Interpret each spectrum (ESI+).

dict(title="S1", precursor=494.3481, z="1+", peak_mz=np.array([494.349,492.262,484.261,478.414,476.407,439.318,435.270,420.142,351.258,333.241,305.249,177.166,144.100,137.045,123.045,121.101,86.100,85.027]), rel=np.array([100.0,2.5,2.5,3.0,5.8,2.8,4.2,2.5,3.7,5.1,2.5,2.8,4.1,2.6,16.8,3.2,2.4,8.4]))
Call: Fragments are those of a acylcarnitine. Mass fits CAR 21:4;O2, C28H47NO6, as [M+H]+. The places of the oxygens and of any double bond are not determined. It comes off at 6.1 min.
Peak formulas, by exact mass: 494.349: C28H48NO6+ (precursor) | 333.241: C21H33O3+ | 121.101: C9H13+

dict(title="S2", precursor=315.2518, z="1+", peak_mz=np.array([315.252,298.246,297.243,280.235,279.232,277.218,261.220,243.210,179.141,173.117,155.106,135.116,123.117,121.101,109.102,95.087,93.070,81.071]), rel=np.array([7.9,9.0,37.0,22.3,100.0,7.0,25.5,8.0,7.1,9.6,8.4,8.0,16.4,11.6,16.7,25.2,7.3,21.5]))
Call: The ion is C18H35O4+. (p = 1.00). It comes off at 6.1 min.
Peak formulas, by exact mass: 315.252: C18H35O4+ (precursor) | 297.243: C18H33O3+ (loss of H2O) | 279.232: C18H31O2+ (loss of 2 H2O) | 261.220: C18H29O+ (loss of 3 H2O) | 243.210: C18H27+ (loss of H8O4) | 173.117: C9H17O3+ | 155.106: C9H15O2+ | 135.116: C10H15+ | 123.117: C9H15+ | 121.101: C9H13+ | 109.102: C8H13+ | 93.070: C7H9+

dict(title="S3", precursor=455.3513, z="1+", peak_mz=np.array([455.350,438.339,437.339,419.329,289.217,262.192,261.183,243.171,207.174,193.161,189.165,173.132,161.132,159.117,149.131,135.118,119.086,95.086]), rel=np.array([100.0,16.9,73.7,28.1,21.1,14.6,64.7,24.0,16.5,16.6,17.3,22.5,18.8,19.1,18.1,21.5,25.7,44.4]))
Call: The ion is C30H47O3+. (p = 1.00). It comes off at 7.1 min.
Peak formulas, by exact mass: 455.350: C30H47O3+ (precursor) | 437.339: C30H45O2+ (loss of H2O) | 419.329: C30H43O+ (loss of 2 H2O) | 289.217: C19H29O2+ | 262.192: C17H26O2+• | 261.183: C17H25O2+ | 207.174: C14H23O+ | 173.132: C13H17+ | 161.132: C12H17+ | 159.117: C12H15+ | 119.086: C9H11+ | 95.086: C7H11+

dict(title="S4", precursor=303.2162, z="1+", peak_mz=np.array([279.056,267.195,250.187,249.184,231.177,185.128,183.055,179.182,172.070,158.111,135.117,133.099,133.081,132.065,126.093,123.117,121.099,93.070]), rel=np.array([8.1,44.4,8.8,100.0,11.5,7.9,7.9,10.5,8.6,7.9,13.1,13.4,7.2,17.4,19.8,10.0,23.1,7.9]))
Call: The ion is C16H31O5+. (p = 0.96). It comes off at 5.0 min.
Peak formulas, by exact mass: 267.195: C16H27O3+ (loss of 2 H2O) | 249.184: C16H25O2+ (loss of 3 H2O) | 135.117: C10H15+ | 123.117: C9H15+ | 93.070: C7H9+

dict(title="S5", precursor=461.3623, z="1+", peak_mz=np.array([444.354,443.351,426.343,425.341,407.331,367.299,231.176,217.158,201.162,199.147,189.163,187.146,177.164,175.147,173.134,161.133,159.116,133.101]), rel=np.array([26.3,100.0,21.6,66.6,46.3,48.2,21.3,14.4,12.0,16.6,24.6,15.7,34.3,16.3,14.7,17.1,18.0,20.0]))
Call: The ion is C29H49O4+. (p = 1.00). It comes off at 7.2 min.
Peak formulas, by exact mass: 443.351: C29H47O3+ (loss of H2O) | 425.341: C29H45O2+ (loss of 2 H2O) | 407.331: C29H43O+ (loss of 3 H2O) | 367.299: C26H39O+ (loss of C3H10O3) | 217.158: C15H21O+ | 199.147: C15H19+ | 189.163: C14H21+ | 177.164: C13H21+ | 175.147: C13H19+ | 161.133: C12H17+ | 159.116: C12H15+ | 133.101: C10H13+

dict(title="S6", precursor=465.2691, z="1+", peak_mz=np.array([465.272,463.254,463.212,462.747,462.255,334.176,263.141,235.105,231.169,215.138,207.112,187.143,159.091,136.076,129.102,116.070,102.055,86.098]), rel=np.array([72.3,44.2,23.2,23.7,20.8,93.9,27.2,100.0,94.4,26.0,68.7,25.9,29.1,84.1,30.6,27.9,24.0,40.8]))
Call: C23H37N4O6+; most likely C23H36N4O6 as [M+H]+. No structure assigned. (p = 0.94). It comes off at 2.9 min.
Peak formulas, by exact mass: 465.272: C23H37N4O6+ (precursor) | 334.176: C17H24N3O4+ | 215.138: C10H19N2O3+ | 207.112: C11H15N2O2+ | 187.143: C9H19N2O2+ | 159.091: C10H11N2+ | 136.076: C8H10NO+ | 129.102: C6H13N2O+ | 116.070: C5H10NO2+ | 102.055: C4H8NO2+

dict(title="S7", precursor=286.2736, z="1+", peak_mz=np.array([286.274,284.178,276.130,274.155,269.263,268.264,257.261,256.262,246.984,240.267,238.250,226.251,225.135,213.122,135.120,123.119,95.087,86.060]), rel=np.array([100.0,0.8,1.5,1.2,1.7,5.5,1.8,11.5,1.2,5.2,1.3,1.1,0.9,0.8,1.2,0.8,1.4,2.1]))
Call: The ion is C17H36NO2+. (p = 1.00). It comes off at 6.9 min.
Peak formulas, by exact mass: 286.274: C17H36NO2+ (precursor) | 268.264: C17H34NO+ (loss of H2O) | 256.262: C16H34NO+ (loss of CH2O) | 240.267: C16H34N+ (loss of CH2O2) | 226.251: C15H32N+ (loss of C2H4O2) | 86.060: C4H8NO+

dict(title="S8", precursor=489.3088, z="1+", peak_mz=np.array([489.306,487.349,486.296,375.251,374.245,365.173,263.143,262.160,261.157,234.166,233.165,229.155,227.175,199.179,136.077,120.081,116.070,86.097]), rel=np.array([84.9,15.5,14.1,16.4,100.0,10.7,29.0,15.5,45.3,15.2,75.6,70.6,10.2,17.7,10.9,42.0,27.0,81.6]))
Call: C26H41N4O5+; most likely C26H40N4O5 as [M+H]+. No structure assigned. Class: Polypeptides. (p = 0.94). It comes off at 3.7 min.
Peak formulas, by exact mass: 489.306: C26H41N4O5+ (precursor) | 263.143: C19H19O+ | 233.165: C14H21N2O+ | 229.155: C11H21N2O3+ | 227.175: C12H23N2O2+ | 199.179: C11H23N2O+ | 120.081: C8H10N+ | 116.070: C5H10NO2+ | 86.097: C5H12N+

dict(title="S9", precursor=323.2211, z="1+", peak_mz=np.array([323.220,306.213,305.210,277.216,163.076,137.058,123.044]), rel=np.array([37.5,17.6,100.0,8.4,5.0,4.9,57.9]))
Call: C19H31O4+; most likely C19H30O4 as [M+H]+. No structure assigned. (p = 0.94). It comes off at 6.7 min.
Peak formulas, by exact mass: 323.220: C19H31O4+ (precursor) | 305.210: C19H29O3+ (loss of H2O) | 277.216: C18H29O2+ (loss of CH2O2) | 163.076: C10H11O2+ | 123.044: C7H7O2+
Possible structures for C19H30O4 [M+H]+ (probability): O=C(O)CCCCCCCCCCCCc1cc(O)cc(O)c1 (in silico): 0.17 | none of these: 0.83

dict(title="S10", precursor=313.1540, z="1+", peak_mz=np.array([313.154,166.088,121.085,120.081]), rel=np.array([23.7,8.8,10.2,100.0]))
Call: [M+H]+ of C18H20N2O3: Phe-Phe, NC(Cc1ccccc1)C(=O)NC(Cc1ccccc1)C(=O)O, or an isomer much like it. (p = 0.93). It comes off at 2.8 min.
Peak formulas, by exact mass: 313.154: C18H21N2O3+ (precursor) | 120.081: C8H10N+
Possible structures for C18H20N2O3 [M+H]+ (probability): Phe-Phe, NC(Cc1ccccc1)C(=O)NC(Cc1ccccc1)C(=O)O: 0.93 | none of these: 0.07

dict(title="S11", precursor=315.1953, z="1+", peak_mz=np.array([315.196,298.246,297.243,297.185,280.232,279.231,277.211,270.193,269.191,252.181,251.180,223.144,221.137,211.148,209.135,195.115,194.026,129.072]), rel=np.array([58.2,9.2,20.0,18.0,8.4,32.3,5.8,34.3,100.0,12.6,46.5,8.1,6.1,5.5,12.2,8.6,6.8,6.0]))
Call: The ion is C20H27O3+. (p = 1.00). It comes off at 5.2 min.
Peak formulas, by exact mass: 315.196: C20H27O3+ (precursor) | 297.185: C20H25O2+ (loss of H2O) | 269.191: C19H25O+ (loss of CH2O2) | 251.180: C19H23+ (loss of CH2O2 + H2O) | 211.148: C16H19+

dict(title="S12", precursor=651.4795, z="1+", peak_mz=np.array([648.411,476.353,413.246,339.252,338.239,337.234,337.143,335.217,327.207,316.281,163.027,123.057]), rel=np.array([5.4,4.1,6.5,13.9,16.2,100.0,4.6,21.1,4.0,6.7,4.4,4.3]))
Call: The ion is C36H68NaO8+. Another ion of the same compound would help confirm this. (p = 0.91). It comes off at 6.2 min.
Peak formulas, by exact mass: 339.252: C20H35O4+ | 337.234: C18H34NaO4+ | 335.217: C18H32NaO4+

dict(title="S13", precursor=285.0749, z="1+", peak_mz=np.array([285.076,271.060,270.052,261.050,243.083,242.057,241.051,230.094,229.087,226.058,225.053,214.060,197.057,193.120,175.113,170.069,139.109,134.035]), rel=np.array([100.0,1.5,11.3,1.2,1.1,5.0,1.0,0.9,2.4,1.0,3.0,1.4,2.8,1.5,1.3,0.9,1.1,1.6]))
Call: The ion is C16H13O5+. (p = 1.00). It comes off at 3.9 min.
Peak formulas, by exact mass: 285.076: C16H13O5+ (precursor) | 271.060: C15H11O5+ (loss of CH2) | 270.052: C15H10O5+• | 242.057: C14H10O4+• | 225.053: C14H9O3+ (loss of C2H4O2)
Possible structures for C16H12O5 [M+H]+ (probability): Glycitein, COc1cc2c(=O)c(-c3ccc(O)cc3)coc2cc1O: 0.07 | biochanin A, COc1ccc(-c2coc3cc(O)cc(O)c3c2=O)cc1: 0.05 | Physcion, COc1cc(O)c2c(c1)C(=O)c1cc(C)cc(O)c1C2=O: 0.04 | none of these: 0.84

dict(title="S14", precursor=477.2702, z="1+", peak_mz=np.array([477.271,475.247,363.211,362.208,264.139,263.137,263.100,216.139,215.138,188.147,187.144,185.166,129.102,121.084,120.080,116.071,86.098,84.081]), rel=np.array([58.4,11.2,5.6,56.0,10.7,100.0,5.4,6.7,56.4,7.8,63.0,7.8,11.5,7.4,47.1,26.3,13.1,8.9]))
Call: C24H37N4O6+; most likely C24H36N4O6 as [M+H]+. No structure assigned. Class: Polypeptides. (p = 0.96). It comes off at 3.1 min.
Peak formulas, by exact mass: 477.271: C24H37N4O6+ (precursor) | 215.138: C10H19N2O3+ | 187.144: C9H19N2O2+ | 129.102: C6H13N2O+ | 120.080: C8H10N+ | 116.071: C5H10NO2+ | 84.081: C5H10N+
Possible structures for C24H36N4O6 [M+H]+ (probability): CCC(C)C(NC(=O)C(N)C(C)O)C(=O)NC(Cc1ccccc1)C(=O)N1CCCC1C(=O)O (in silico): 0.11 | CC(C)CC(NC(=O)C(N)C(C)O)C(=O)NC(Cc1ccccc1)C(=O)N1CCCC1C(=O)O (in silico): 0.06 | none of these: 0.83

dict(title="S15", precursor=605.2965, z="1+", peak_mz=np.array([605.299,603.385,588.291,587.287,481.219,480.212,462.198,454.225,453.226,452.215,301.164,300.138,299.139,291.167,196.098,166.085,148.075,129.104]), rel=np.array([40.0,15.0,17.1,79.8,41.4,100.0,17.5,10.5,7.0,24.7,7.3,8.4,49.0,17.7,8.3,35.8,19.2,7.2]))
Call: C33H41N4O7+; most likely C33H40N4O7 as [M+H]+. No structure assigned. (p = 0.94). It comes off at 5.0 min.
Peak formulas, by exact mass: 605.299: C33H41N4O7+ (precursor) | 587.287: C33H39N4O6+ (loss of H2O) | 481.219: C26H31N3O6+• | 480.212: C26H30N3O6+ | 452.215: C25H30N3O5+ | 300.138: C21H18NO+ | 299.139: C17H19N2O3+ | 166.085: C9H12NO2+ | 148.075: C9H10NO+

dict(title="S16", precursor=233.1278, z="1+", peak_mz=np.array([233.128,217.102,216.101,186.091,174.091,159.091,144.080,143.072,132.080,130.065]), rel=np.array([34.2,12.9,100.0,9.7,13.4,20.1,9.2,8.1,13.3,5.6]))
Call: Neutral formula C13H16N2O2 ([M+H]+); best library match Tryptophan ethyl ester, SMILES CCOC(=O)C(N)Cc1c[nH]c2ccccc12. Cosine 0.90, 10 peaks. It comes off at 2.9 min.
Peak formulas, by exact mass: 233.128: C13H17N2O2+ (precursor) | 216.101: C13H14NO2+ (loss of NH3) | 174.091: C11H12NO+ (loss of C2H5NO) | 159.091: C10H11N2+ tryptophan immonium | 144.080: C10H10N+ (loss of C3H7NO2) | 132.080: C9H10N+ | 130.065: C9H8N+ indolylmethyl (quinolinium)

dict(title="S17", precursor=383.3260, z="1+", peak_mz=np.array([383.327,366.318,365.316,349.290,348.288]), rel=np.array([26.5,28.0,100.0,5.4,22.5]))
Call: C22H43N2O3+; most likely C22H42N2O3 as [M+H]+. No structure assigned. (p = 0.97). It comes off at 5.2 min.
Peak formulas, by exact mass: 383.327: C22H43N2O3+ (precursor) | 365.316: C22H41N2O2+ (loss of H2O) | 348.288: C22H38NO2+ (loss of H2O + NH3)

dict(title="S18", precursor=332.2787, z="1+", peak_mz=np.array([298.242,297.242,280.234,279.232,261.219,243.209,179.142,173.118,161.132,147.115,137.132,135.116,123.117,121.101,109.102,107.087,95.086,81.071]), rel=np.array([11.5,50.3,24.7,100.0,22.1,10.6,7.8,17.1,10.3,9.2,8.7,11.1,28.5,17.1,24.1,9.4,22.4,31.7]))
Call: C18H38NO4+; most likely C18H34O4 as [M+NH4]+. No structure assigned. (p = 0.98). It comes off at 6.2 min.
Peak formulas, by exact mass: 297.242: C18H33O3+ (loss of H2O + NH3) | 279.232: C18H31O2+ (loss of 2 H2O + NH3) | 243.209: C18H27+ (loss of H11NO4) | 179.142: C12H19O+ | 173.118: C9H17O3+ | 161.132: C12H17+ | 137.132: C10H17+ | 135.116: C10H15+ | 123.117: C9H15+ | 121.101: C9H13+ | 95.086: C7H11+

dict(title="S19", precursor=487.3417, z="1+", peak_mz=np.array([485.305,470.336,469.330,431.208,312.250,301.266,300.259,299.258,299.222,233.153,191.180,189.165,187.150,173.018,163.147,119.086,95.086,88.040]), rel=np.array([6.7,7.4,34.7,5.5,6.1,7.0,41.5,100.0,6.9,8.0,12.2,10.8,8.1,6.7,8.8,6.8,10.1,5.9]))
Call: The ion is C30H47O5+. (p = 0.98). It comes off at 6.7 min.
Peak formulas, by exact mass: 469.330: C30H45O4+ (loss of H2O) | 299.258: C18H35O3+ | 299.222: C17H31O4+ | 233.153: C15H21O2+ | 163.147: C12H19+ | 119.086: C9H11+

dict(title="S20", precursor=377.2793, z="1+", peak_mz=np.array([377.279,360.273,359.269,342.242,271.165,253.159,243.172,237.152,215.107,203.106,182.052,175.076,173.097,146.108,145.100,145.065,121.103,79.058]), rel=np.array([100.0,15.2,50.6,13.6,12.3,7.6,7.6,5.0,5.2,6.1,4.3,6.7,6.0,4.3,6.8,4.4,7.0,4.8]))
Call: The ion is C22H37N2O3+. (p = 0.94). It comes off at 4.7 min.
Peak formulas, by exact mass: 377.279: C22H37N2O3+ (precursor) | 359.269: C22H35N2O2+ (loss of H2O) | 342.242: C22H32NO2+ (loss of H2O + NH3) | 203.106: C13H15O2+ | 175.076: C11H11O2+ | 145.065: C10H9O+

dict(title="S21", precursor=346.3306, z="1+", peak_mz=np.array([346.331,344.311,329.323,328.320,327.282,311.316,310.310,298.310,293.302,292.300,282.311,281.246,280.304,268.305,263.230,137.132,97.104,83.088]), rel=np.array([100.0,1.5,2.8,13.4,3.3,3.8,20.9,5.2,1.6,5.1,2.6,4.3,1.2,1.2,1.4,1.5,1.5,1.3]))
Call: C20H44NO3+; most likely C20H43NO3 as [M+H]+. No structure assigned. (p = 0.93). It comes off at 7.5 min.
Peak formulas, by exact mass: 346.331: C20H44NO3+ (precursor) | 328.320: C20H42NO2+ (loss of H2O) | 310.310: C20H40NO+ (loss of 2 H2O) | 298.310: C19H40NO+ (loss of CH4O2) | 292.300: C20H38N+ (loss of 3 H2O) | 137.132: C10H17+

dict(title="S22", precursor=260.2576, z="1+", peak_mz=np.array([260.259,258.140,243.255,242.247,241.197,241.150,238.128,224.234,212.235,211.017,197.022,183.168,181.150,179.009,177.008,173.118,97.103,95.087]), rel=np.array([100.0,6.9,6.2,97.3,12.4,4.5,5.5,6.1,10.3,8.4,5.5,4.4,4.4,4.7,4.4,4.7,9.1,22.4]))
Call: The ion is C15H34NO2+. (p = 0.91). It comes off at 5.8 min.
Peak formulas, by exact mass: 260.259: C15H34NO2+ (precursor) | 242.247: C15H32NO+ (loss of H2O)

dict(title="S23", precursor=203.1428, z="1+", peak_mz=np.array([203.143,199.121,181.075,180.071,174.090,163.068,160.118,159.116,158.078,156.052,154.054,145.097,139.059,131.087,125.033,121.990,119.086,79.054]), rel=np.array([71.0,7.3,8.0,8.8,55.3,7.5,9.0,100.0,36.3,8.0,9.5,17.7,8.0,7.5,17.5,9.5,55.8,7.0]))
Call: The ion is C14H19O+. (p = 0.90). It comes off at 3.0 min.
Peak formulas, by exact mass: 203.143: C14H19O+ (precursor) | 159.116: C12H15+ (loss of C2H4O) | 119.086: C9H11+ (loss of C5H8O) | 79.054: C6H7+

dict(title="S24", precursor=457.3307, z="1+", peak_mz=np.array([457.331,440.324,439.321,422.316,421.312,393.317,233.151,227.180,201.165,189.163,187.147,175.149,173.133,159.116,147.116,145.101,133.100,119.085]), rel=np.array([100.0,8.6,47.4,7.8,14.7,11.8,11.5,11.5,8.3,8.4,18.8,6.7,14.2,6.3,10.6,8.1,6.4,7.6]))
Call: The ion is C29H45O4+. (p = 1.00). It comes off at 5.7 min.
Peak formulas, by exact mass: 457.331: C29H45O4+ (precursor) | 439.321: C29H43O3+ (loss of H2O) | 422.316: C29H42O2+• | 189.163: C14H21+ | 187.147: C14H19+ | 173.133: C13H17+ | 159.116: C12H15+ | 147.116: C11H15+ | 145.101: C11H13+ | 133.100: C10H13+ | 119.085: C9H11+

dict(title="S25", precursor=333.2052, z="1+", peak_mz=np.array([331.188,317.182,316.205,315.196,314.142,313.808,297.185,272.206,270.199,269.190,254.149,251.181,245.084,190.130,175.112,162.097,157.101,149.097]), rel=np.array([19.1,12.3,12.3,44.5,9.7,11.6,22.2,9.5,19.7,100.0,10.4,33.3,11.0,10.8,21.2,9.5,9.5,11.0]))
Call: C20H29O4+; most likely C20H28O4 as [M+H]+. No structure assigned. (p = 0.91). It comes off at 4.3 min.
Peak formulas, by exact mass: 315.196: C20H27O3+ (loss of H2O) | 297.185: C20H25O2+ (loss of 2 H2O) | 269.190: C19H25O+ (loss of CH2O2 + H2O) | 175.112: C12H15O+ | 157.101: C12H13+
Possible structures for C20H28O4 [M+H]+ (probability): CC(C)(O)c1ccc2c(c1)C(O)CC1C(C)(C(=O)O)CCCC21C: 0.32 | none of these: 0.68

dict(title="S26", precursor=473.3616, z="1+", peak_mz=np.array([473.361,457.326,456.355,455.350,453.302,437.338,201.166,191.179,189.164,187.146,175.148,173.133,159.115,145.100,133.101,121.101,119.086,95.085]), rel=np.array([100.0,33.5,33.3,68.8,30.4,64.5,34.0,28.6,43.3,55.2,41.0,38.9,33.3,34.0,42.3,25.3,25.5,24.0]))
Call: The ion is C30H49O4+. (p = 1.00). It comes off at 5.8 min.
Peak formulas, by exact mass: 473.361: C30H49O4+ (precursor) | 455.350: C30H47O3+ (loss of H2O) | 437.338: C30H45O2+ (loss of 2 H2O) | 191.179: C14H23+ | 189.164: C14H21+ | 175.148: C13H19+ | 173.133: C13H17+ | 145.100: C11H13+ | 133.101: C10H13+ | 121.101: C9H13+ | 119.086: C9H11+ | 95.085: C7H11+
Possible structures for C30H48O4 [M+H]+ (probability): Echinocystic acid, CC1(C)CCC2(C(=O)O)C(O)CC3(C)C(=CCC4C5(C)CCC(O)C(C)(C)C5CCC43C)C2C1: 0.10 | Triptotriterpenic acid A, CC1(C(=O)O)CC(O)C2(C)CCC3(C)C(=CCC4C5(C)CCC(O)C(C)(C)C5CCC43C)C2C1: 0.09 | none of these: 0.81

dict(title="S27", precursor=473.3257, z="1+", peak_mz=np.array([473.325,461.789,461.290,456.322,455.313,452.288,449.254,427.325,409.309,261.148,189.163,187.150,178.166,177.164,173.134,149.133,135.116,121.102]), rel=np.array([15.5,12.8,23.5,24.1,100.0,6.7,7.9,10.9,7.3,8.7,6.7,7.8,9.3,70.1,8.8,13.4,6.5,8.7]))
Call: C29H45O5+; most likely C29H44O5 as [M+H]+. No structure assigned. (p = 0.93). It comes off at 6.8 min.
Peak formulas, by exact mass: 473.325: C29H45O5+ (precursor) | 456.322: C29H44O4+• | 455.313: C29H43O4+ (loss of H2O) | 409.309: C28H41O2+ (loss of CH2O2 + H2O) | 261.148: C16H21O3+ | 189.163: C14H21+ | 177.164: C13H21+ | 149.133: C11H17+ | 135.116: C10H15+ | 121.102: C9H13+

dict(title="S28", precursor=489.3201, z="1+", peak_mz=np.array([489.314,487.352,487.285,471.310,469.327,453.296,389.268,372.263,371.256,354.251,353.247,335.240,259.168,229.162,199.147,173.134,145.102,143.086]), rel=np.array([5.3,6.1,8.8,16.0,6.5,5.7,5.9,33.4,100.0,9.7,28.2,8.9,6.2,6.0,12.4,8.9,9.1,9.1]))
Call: The ion is C29H45O6+. (p = 0.98). It comes off at 4.7 min.
Peak formulas, by exact mass: 489.314: C29H45O6+ (precursor) | 471.310: C29H43O5+ (loss of H2O) | 389.268: C24H37O4+ | 372.263: C24H36O3+• | 371.256: C24H35O3+ | 353.247: C24H33O2+ | 259.168: C17H23O2+ | 199.147: C15H19+ | 145.102: C11H13+ | 143.086: C11H11+

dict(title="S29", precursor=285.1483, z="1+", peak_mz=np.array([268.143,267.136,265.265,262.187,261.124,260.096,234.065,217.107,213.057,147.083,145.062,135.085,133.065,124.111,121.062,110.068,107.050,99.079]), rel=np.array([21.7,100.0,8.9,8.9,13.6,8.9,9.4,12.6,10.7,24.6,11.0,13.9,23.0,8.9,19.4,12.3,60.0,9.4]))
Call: The ion is C18H21O3+. (p = 0.98). It comes off at 3.8 min.
Peak formulas, by exact mass: 267.136: C18H19O2+ (loss of H2O) | 133.065: C9H9O+ | 107.050: C7H7O+
Possible structures (probability): Enterodiol, OCC(Cc1cccc(O)c1)C(CO)Cc1cccc(O)c1 as [M+H-H2O]+: 0.30 | Oc1cccc(CC2COCC2Cc2cccc(O)c2)c1 as [M+H]+: 0.03 | none of these: 0.67

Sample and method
Organism: Mus musculus
Mass spectrometer: maXis
Preparation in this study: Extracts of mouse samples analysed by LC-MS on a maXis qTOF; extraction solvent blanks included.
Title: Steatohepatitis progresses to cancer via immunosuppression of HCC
